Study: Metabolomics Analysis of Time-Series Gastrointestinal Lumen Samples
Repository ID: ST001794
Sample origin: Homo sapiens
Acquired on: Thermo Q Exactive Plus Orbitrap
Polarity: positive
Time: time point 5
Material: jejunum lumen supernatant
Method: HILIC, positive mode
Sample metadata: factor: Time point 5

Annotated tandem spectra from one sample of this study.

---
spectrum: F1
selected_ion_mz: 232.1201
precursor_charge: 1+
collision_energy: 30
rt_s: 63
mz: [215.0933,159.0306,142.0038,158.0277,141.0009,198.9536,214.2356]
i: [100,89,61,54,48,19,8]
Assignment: No confident match or formula.

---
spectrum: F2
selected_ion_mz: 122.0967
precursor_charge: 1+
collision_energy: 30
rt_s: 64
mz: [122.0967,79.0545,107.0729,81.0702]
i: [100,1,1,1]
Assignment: Ion formula C8H12N+; adduct and structure open.
Peak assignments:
79.0545: C6H7+ (C2H5N lost)
81.0702: C6H9+ (C2H3N lost)
107.0729: C7H9N+•
122.0967: precursor

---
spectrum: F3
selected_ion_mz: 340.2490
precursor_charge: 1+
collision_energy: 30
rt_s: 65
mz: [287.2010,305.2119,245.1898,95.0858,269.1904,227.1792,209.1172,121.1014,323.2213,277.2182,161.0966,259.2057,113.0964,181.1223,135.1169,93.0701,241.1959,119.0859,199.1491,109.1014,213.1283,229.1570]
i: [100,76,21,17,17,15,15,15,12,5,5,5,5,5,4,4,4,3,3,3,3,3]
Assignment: Likely formula C19H30O4 ([M+NH4]+, ion C19H34NO4+).
Peak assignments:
95.0858: C7H11+
113.0964: C7H13O+
121.1014: C9H13+
135.1169: C10H15+
161.0966: C11H13O+
181.1223: C11H17O2+
209.1172: C12H17O3+
227.1792: C17H23+
245.1898: C17H25O+ (C2H9NO3 lost)
259.2057: C18H27O+ (CH7NO3 lost)
269.1904: C19H25O+ (H9NO3 lost)
287.2010: C19H27O2+ (2 H2O + NH3 lost)
305.2119: C19H29O3+ (H2O + NH3 lost)

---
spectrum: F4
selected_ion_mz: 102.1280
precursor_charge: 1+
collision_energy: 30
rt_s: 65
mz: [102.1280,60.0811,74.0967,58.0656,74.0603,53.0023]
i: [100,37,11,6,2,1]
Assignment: Ion formula C6H16N+; adduct and structure open.
Peak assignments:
58.0656: C3H8N+ (C3H8 lost)
60.0811: C3H10N+ (C3H6 lost)
74.0967: C4H12N+ (C2H4 lost)
102.1280: precursor

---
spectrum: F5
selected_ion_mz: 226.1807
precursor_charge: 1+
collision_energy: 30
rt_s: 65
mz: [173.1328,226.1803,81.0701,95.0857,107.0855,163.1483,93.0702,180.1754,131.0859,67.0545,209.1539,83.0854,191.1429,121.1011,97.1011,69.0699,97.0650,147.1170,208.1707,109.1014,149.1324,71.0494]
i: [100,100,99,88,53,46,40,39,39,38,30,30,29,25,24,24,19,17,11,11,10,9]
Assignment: Ion formula C13H24NO2+; adduct and structure open.
Peak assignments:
67.0545: C5H7+
69.0699: C5H9+
71.0494: C4H7O+
81.0701: C6H9+
83.0854: C6H11+
93.0702: C7H9+
95.0857: C7H11+
97.0650: C6H9O+
97.1011: C7H13+
107.0855: C8H11+
109.1014: C8H13+
121.1011: C9H13+
131.0859: C10H11+ (C3H13NO2 lost)
147.1170: C11H15+ (C2H9NO2 lost)
149.1324: C11H17+ (C2H7NO2 lost)
163.1483: C12H19+ (CH5NO2 lost)
173.1328: C13H17+ (2 H2O + NH3 lost)
180.1754: C12H22N+ (CH2O2 lost)
191.1429: C13H19O+ (H2O + NH3 lost)
208.1707: C13H22NO+ (H2O lost)
209.1539: C13H21O2+ (NH3 lost)
226.1803: precursor

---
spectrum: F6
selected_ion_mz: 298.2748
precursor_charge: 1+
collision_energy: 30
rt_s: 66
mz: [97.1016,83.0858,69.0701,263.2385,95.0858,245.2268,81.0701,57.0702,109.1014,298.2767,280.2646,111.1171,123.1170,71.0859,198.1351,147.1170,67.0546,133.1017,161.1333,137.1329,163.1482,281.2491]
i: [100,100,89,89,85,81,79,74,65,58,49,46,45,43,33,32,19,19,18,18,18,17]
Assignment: No annotation.

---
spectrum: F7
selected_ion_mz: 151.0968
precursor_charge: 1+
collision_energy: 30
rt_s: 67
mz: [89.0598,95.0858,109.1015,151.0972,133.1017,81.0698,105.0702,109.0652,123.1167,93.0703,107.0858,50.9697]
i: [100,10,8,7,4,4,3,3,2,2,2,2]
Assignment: Ion formula C6H15O4+; adduct and structure open. Possibly formed in the source.
Peak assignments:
89.0598: C4H9O2+ (C2H6O2 lost)
151.0972: precursor

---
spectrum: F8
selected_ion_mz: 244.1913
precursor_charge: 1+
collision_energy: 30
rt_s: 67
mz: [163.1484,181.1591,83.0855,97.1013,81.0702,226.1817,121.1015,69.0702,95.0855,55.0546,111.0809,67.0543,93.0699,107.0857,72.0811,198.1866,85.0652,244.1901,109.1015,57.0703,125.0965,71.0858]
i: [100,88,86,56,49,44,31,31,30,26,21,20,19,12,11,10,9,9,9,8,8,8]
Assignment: Likely formula C13H25NO3 ([M+H]+, ion C13H26NO3+). Class: Fatty Acyls.
Structure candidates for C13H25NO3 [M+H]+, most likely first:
13-amino-13-oxotridecanoic acid, NC(=O)CCCCCCCCCCCC(=O)O (in silico): 13%
none of these: 87%
Peak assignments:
55.0546: C4H7+
57.0703: C4H9+
67.0543: C5H7+
69.0702: C5H9+
71.0858: C5H11+
72.0811: C4H10N+
81.0702: C6H9+
83.0855: C6H11+
85.0652: C5H9O+
93.0699: C7H9+
95.0855: C7H11+
97.1013: C7H13+
107.0857: C8H11+
109.1015: C8H13+
111.0809: C7H11O+
121.1015: C9H13+
125.0965: C8H13O+
163.1484: C12H19+ (CH7NO3 lost)
181.1591: C12H21O+ (CH5NO2 lost)
198.1866: C12H24NO+ (CH2O2 lost)
226.1817: C13H24NO2+ (H2O lost)
244.1901: precursor

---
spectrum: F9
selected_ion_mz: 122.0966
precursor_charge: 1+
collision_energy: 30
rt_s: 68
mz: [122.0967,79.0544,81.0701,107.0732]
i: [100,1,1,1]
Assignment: Ion formula C8H12N+; adduct and structure open.
Peak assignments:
79.0544: C6H7+ (C2H5N lost)
81.0701: C6H9+ (C2H3N lost)
107.0732: C7H9N+•
122.0967: precursor

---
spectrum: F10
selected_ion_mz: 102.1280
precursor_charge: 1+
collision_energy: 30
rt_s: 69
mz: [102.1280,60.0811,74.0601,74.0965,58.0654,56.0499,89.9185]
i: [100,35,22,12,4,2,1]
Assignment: Ion formula C6H16N+; adduct and structure open.
Peak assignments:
58.0654: C3H8N+ (C3H8 lost)
60.0811: C3H10N+ (C3H6 lost)
74.0965: C4H12N+ (C2H4 lost)
102.1280: precursor

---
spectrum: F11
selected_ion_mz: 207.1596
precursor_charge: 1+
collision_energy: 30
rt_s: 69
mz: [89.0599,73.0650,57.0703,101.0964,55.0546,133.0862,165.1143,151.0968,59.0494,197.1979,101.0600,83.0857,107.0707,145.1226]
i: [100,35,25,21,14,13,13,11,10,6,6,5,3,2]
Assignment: Ion formula C10H23O4+; adduct and structure open.
Peak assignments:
55.0546: C4H7+
57.0703: C4H9+
59.0494: C3H7O+
73.0650: C4H9O+
83.0857: C6H11+
89.0599: C4H9O2+
101.0600: C5H9O2+
101.0964: C6H13O+
133.0862: C6H13O3+ (C4H10O lost)
151.0968: C6H15O4+ (C4H8 lost)

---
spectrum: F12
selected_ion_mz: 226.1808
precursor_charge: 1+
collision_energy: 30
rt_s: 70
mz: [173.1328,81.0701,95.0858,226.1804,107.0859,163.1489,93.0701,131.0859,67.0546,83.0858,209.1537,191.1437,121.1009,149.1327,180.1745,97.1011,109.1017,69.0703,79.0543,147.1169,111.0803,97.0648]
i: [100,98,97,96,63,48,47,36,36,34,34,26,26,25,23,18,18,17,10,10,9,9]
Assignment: Ion formula C13H24NO2+; adduct and structure open.
Peak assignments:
67.0546: C5H7+
69.0703: C5H9+
79.0543: C6H7+
81.0701: C6H9+
83.0858: C6H11+
93.0701: C7H9+
95.0858: C7H11+
97.0648: C6H9O+
97.1011: C7H13+
107.0859: C8H11+
109.1017: C8H13+
111.0803: C7H11O+
121.1009: C9H13+
131.0859: C10H11+ (C3H13NO2 lost)
147.1169: C11H15+ (C2H9NO2 lost)
149.1327: C11H17+ (C2H7NO2 lost)
163.1489: C12H19+ (CH5NO2 lost)
173.1328: C13H17+ (2 H2O + NH3 lost)
180.1745: C12H22N+ (CH2O2 lost)
191.1437: C13H19O+ (H2O + NH3 lost)
209.1537: C13H21O2+ (NH3 lost)
226.1804: precursor

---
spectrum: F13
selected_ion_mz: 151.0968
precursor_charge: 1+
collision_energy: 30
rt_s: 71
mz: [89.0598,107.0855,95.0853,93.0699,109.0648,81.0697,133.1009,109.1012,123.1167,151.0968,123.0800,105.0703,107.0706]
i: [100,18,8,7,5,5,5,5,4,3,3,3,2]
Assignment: Ion formula C6H15O4+; adduct and structure open. Class: Organooxygen compounds. Possibly formed in the source.
Peak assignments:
89.0598: C4H9O2+ (C2H6O2 lost)
151.0968: precursor

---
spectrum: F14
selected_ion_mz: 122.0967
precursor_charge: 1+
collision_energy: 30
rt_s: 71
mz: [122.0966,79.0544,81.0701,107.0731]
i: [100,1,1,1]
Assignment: Ion formula C8H12N+; adduct and structure open.
Peak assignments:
79.0544: C6H7+ (C2H5N lost)
81.0701: C6H9+ (C2H3N lost)
107.0731: C7H9N+•
122.0966: precursor

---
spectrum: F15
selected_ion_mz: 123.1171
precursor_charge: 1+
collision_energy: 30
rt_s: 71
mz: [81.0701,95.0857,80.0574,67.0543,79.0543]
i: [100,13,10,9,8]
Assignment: Ion formula C9H15+; adduct and structure open.
Peak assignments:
67.0543: C5H7+ (C4H8 lost)
79.0543: C6H7+ (C3H8 lost)
81.0701: C6H9+ (C3H6 lost)
95.0857: C7H11+ (C2H4 lost)

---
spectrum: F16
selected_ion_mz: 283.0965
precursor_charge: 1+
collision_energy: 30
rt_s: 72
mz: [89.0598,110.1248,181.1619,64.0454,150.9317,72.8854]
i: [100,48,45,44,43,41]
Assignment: Not annotated.

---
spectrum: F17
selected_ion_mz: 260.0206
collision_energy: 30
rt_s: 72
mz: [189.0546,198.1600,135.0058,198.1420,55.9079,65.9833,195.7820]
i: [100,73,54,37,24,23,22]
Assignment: Unknown.

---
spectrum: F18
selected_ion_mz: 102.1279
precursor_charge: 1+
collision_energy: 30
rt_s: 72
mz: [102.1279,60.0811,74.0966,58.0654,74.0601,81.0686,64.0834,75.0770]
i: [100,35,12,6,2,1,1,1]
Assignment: Ion formula C6H16N+; adduct and structure open. Class: Organonitrogen compounds.
Peak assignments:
58.0654: C3H8N+ (C3H8 lost)
60.0811: C3H10N+ (C3H6 lost)
74.0966: C4H12N+ (C2H4 lost)
102.1279: precursor

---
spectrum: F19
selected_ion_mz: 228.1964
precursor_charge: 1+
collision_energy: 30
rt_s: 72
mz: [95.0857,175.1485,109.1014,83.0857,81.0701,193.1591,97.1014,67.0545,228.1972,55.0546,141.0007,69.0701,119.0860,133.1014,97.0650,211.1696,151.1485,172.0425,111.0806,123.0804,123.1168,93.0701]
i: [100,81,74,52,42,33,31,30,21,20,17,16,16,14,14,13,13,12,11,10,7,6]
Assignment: Ion formula C13H26NO2+; adduct and structure open.
Peak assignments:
55.0546: C4H7+
67.0545: C5H7+
69.0701: C5H9+
81.0701: C6H9+
83.0857: C6H11+
93.0701: C7H9+
95.0857: C7H11+
97.0650: C6H9O+
97.1014: C7H13+
109.1014: C8H13+
111.0806: C7H11O+
119.0860: C9H11+
123.0804: C8H11O+
123.1168: C9H15+
133.1014: C10H13+ (C3H13NO2 lost)
151.1485: C11H19+ (C2H7NO2 lost)
175.1485: C13H19+ (2 H2O + NH3 lost)
193.1591: C13H21O+ (H2O + NH3 lost)
211.1696: C13H23O2+ (NH3 lost)
228.1972: precursor

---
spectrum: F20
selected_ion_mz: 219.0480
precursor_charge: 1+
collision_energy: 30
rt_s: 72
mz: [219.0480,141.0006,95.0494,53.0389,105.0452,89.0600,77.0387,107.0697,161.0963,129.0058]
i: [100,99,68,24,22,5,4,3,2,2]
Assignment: Likely formula C12H10O2S ([M+H]+, ion C12H11O2S+).
Structure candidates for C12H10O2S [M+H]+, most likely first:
Diphenylsulfone, O=S(=O)(c1ccccc1)c1ccccc1: 45%
none of these: 55%
Peak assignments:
53.0389: C4H5+
77.0387: C6H5+
95.0494: C6H7O+
141.0006: C6H5O2S+ (C6H6 lost)
219.0480: precursor

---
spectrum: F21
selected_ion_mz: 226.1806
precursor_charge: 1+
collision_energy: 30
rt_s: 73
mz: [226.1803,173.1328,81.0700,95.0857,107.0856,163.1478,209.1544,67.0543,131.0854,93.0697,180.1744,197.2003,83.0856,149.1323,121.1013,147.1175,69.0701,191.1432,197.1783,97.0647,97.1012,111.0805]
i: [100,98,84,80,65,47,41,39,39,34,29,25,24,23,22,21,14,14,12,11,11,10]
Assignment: Ion formula C13H24NO2+; adduct and structure open.
Peak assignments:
67.0543: C5H7+
69.0701: C5H9+
81.0700: C6H9+
83.0856: C6H11+
93.0697: C7H9+
95.0857: C7H11+
97.0647: C6H9O+
97.1012: C7H13+
107.0856: C8H11+
111.0805: C7H11O+
121.1013: C9H13+
131.0854: C10H11+ (C3H13NO2 lost)
147.1175: C11H15+ (C2H9NO2 lost)
149.1323: C11H17+ (C2H7NO2 lost)
163.1478: C12H19+ (CH5NO2 lost)
173.1328: C13H17+ (2 H2O + NH3 lost)
180.1744: C12H22N+ (CH2O2 lost)
191.1432: C13H19O+ (H2O + NH3 lost)
209.1544: C13H21O2+ (NH3 lost)
226.1803: precursor

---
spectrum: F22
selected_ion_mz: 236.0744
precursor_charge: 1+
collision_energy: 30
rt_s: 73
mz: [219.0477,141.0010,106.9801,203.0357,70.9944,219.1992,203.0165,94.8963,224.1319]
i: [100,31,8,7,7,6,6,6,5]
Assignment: Ion formula C12H14NO2S+; adduct and structure open.
Peak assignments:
70.9944: C3H3S+
141.0010: C6H5O2S+ (C6H9N lost)
219.0477: C12H11O2S+ (NH3 lost)

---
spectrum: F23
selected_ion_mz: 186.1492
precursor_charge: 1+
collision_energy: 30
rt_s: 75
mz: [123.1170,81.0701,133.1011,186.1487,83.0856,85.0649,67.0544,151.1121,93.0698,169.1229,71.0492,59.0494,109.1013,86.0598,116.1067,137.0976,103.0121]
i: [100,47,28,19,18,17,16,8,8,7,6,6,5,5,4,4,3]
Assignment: Ion formula C10H20NO2+; adduct and structure open.
Peak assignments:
59.0494: C3H7O+
67.0544: C5H7+
71.0492: C4H7O+
81.0701: C6H9+
83.0856: C6H11+
85.0649: C5H9O+
86.0598: C4H8NO+
93.0698: C7H9+ (C3H11NO2 lost)
109.1013: C8H13+ (C2H7NO2 lost)
116.1067: C6H14NO+ (C4H6O lost)
123.1170: C9H15+ (CH5NO2 lost)
133.1011: C10H13+ (2 H2O + NH3 lost)
151.1121: C10H15O+ (H2O + NH3 lost)
169.1229: C10H17O2+ (NH3 lost)
186.1487: precursor

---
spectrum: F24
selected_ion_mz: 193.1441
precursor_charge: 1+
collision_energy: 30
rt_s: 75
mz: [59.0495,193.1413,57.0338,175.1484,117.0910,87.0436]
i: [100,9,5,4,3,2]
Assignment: Likely formula C9H20O4 ([M+H]+, ion C9H21O4+).
Structure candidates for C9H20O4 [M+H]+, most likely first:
2-[2-(2-hydroxypropoxy)propoxy]propan-1-ol, CC(O)COC(C)COC(C)CO: 11%
3-[3-(3-hydroxypropoxy)propoxy]propan-1-ol, OCCCOCCCOCCCO: 11%
1-[2-(2-hydroxypropoxy)propoxy]propan-2-ol, CC(O)COCC(C)OCC(C)O: 5%
none of these: 73%
Peak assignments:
57.0338: C3H5O+
59.0495: C3H7O+

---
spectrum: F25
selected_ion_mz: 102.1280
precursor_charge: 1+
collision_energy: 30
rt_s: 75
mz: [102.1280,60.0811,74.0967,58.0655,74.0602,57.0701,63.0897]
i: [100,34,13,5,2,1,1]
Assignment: Ion formula C6H16N+; adduct and structure open.
Peak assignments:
57.0701: C4H9+ (C2H7N lost)
58.0655: C3H8N+ (C3H8 lost)
60.0811: C3H10N+ (C3H6 lost)
74.0967: C4H12N+ (C2H4 lost)
102.1280: precursor
